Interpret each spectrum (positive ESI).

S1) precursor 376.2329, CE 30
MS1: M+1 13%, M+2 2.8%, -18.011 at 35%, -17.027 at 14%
>50%	88.112 [C5H14N+]
20-50%	97.064 [C6H9O+] / 99.044 [C5H7O2+] / 113.060 [C6H9O2+] / 123.080 [C8H11O+]
-> Best ion formula, uncertain: C18H34NO7+. Estimated probability 0.67. Eluted at 7.5 min.

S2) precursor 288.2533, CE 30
>50%	88.076 [C4H10NO+] / 106.086 [C4H12NO2+ (loss of C12H22O)]
20-50%	227.201 [C14H27O2+ (loss of C2H7NO)]
5-20%	288.250 [C16H34NO3+ (precursor)]
-> Lauryl diethanolamide, CCCCCCCCCCCC(=O)N(CCO)CCO or a close isomer (C16H33NO3, [M+H]+). Estimated probability 0.99. Eluted at 7.5 min.
Structure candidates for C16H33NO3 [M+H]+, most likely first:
- Lauryl diethanolamide, CCCCCCCCCCCC(=O)N(CCO)CCO, p=16%
- something else, p=84%

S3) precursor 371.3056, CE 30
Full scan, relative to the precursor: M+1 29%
>50%	133.076 [C8H9N2+]
-> Likely formula C24H38N2O ([M+H]+, ion C24H39N2O+). Estimated probability 0.75. Eluted at 7.5 min.

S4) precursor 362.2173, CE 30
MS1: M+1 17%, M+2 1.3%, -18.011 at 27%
>50%	99.044 [C5H7O2+] / 101.059 [C5H9O2+] / 113.059 [C6H9O2+]
20-50%	157.086 [C8H13O3+]
-> Ion formula C17H32NO7+; adduct and structure open. Estimated probability 0.95. Eluted at 7.5 min.

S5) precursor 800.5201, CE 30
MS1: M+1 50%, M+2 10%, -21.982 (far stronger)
>50%	146.982 [C2H5NaO4P+] / 184.073 / 617.454
5-20%	86.096 [C5H12N+] / 595.472 [C39H63O4+] / 618.458 / 741.446 [C41H67NaO8P+ (loss of C3H9N)] / 800.523 [C44H76NNaO8P+ (precursor)]
<5%	311.258 [C19H35O3+]
-> Ion formula C44H76NNaO8P+; adduct and structure open. Estimated probability 0.98. Eluted at 7.5 min.

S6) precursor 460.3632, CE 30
>50%	59.060 / 88.112 / 119.085 [C9H11+] / 159.065 [C7H11O4+] / 383.318
20-50%	62.904 / 102.127 / 108.002
-> Ion formula C25H50NO6+; adduct and structure open. Estimated probability 0.96. Eluted at 7.5 min.

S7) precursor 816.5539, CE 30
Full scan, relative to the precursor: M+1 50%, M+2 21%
>50%	184.073 [C5H15NO4P+]
-> Best ion formula, uncertain: C47H79NO8P+. Eluted at 7.5 min.

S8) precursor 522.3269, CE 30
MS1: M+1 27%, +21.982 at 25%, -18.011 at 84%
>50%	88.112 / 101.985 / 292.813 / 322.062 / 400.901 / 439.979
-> No confident match or formula. Eluted at 7.5 min.

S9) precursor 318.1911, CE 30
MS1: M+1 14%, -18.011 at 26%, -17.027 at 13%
>50%	97.065 [C6H9O+] / 99.044 [C5H7O2+] / 101.059 [C5H9O2+] / 113.059 [C6H9O2+] / 115.075 [C6H11O2+]
20-50%	95.085 [C7H11+] / 123.080 [C8H11O+ (loss of C7H17NO5)] / 157.086 [C8H13O3+ (loss of C7H15NO3)]
5-20%	55.054 [C4H7+] / 57.033 [C3H5O+] / 59.049 [C3H7O+] / 60.081 / 69.070 [C5H9+] / 74.096 / 83.085 [C6H11+] / 88.112 / 95.049 [C6H7O+] / 99.080 [C6H11O+] / 107.085 [C8H11+] / 109.065 [C7H9O+] / 109.101 [C8H13+] / 111.044 [C6H7O2+] / 111.080 [C7H11O+] / 121.101 [C9H13+ (loss of C6H15NO6)] / 123.117 [C9H15+ (loss of C6H13NO6)] / 125.059 [C7H9O2+ (loss of C8H19NO4)] / 127.075 [C7H11O2+ (loss of C8H17NO4)] / 137.096 [C9H13O+ (loss of C6H15NO5)] / 141.091 [C8H13O2+ (loss of C7H15NO4)] / 143.070 [C7H11O3+ (loss of C8H17NO3)] / 155.107 [C9H15O2+ (loss of C6H13NO4)] / 165.091 [C10H13O2+ (loss of C5H15NO4)] / 169.086 [C9H13O3+ (loss of C6H15NO3)] / 183.102 [C10H15O3+ (loss of C5H13NO3)] / 225.112 [C12H17O4+ (loss of C3H11NO2)] / 283.155
-> Ion formula C15H28NO6+; adduct and structure open. Estimated probability 0.94. Eluted at 7.5 min.

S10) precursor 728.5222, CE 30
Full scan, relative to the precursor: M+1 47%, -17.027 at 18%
>50%	184.073 [C5H15NO4P+]
-> Level 3: PC 32:3 | C40H74NO8P | [M+H]+. Eluted at 7.5 min.

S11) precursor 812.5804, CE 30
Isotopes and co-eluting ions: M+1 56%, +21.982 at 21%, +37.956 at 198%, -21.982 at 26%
>50%	184.073 [C5H15NO4P+]
5-20%	812.581 [C45H83NO9P+ (precursor)]
-> Best ion formula, uncertain: C45H83NO9P+. Eluted at 7.6 min.

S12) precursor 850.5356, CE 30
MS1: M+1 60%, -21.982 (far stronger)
>50%	667.470
20-50%	146.982 [C2H5NaO4P+]
5-20%	184.072 / 645.491 / 668.470 / 791.460 [C45H69NaO8P+ (loss of C3H9N)] / 850.540 [C48H78NNaO8P+ (precursor)]
-> Likely formula C48H78NO8P ([M+Na]+, ion C48H78NNaO8P+). Estimated probability 0.93. Eluted at 7.6 min.

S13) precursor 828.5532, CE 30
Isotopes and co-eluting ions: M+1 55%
>50%	184.073 [C5H15NO4P+]
-> Likely formula C48H78NO8P ([M+H]+, ion C48H79NO8P+). Estimated probability 0.99. Eluted at 7.6 min.

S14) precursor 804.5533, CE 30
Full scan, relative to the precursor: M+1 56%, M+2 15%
>50%	184.073 [C5H15NO4P+]
-> [M+H]+ of PC 38:7, C46H78NO8P. Estimated probability 1.00. Eluted at 7.6 min.

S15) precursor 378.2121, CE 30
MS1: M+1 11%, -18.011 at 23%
>50%	55.054 [C4H7+] / 57.033 [C3H5O+] / 97.064 [C6H9O+] / 99.044 [C5H7O2+] / 115.075 [C6H11O2+]
20-50%	63.911 / 113.059 [C6H9O2+]
-> Ion formula C17H32NO8+; adduct and structure open. Estimated probability 0.98. Eluted at 7.6 min.

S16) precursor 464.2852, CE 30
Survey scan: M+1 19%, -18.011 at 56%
>50%	74.096 [C4H12N+] / 88.112 [C5H14N+] / 99.044 [C5H7O2+] / 102.127 [C6H16N+] / 113.060 [C6H9O2+]
-> Best ion formula, uncertain: C22H42NO9+. Another ion of the same compound would help confirm this. Estimated probability 0.84. Eluted at 7.6 min.

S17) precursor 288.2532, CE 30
>50%	106.086 [C4H12NO2+ (loss of C12H22O)]
20-50%	88.076 [C4H10NO+] / 227.201 [C14H27O2+ (loss of C2H7NO)]
5-20%	125.097 / 288.255 [C16H34NO3+ (precursor)]
-> Lauryl diethanolamide, CCCCCCCCCCCC(=O)N(CCO)CCO or a close isomer (C16H33NO3, [M+H]+). Estimated probability 0.99. Eluted at 7.6 min.
Structure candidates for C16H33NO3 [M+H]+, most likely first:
- Lauryl diethanolamide, CCCCCCCCCCCC(=O)N(CCO)CCO, p=16%
- something else, p=84%

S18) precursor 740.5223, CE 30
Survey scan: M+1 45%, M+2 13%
>50%	184.073 [C5H15NO4P+]
-> Best ion formula, uncertain: C41H75NO8P+. Eluted at 7.6 min.

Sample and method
Species: Caenorhabditis elegans
Instrument: Thermo Orbitrap ID-X Tribrid
Run details: medium: NGM plates with OP50, 51 mM NaCl; time: day 1 adult; genotype: osm-8(dr170) mutant; method: positive mode lipidomics, C18; material: whole worms (day 1 adults); sample source: C.Elegans tissue
Dataset: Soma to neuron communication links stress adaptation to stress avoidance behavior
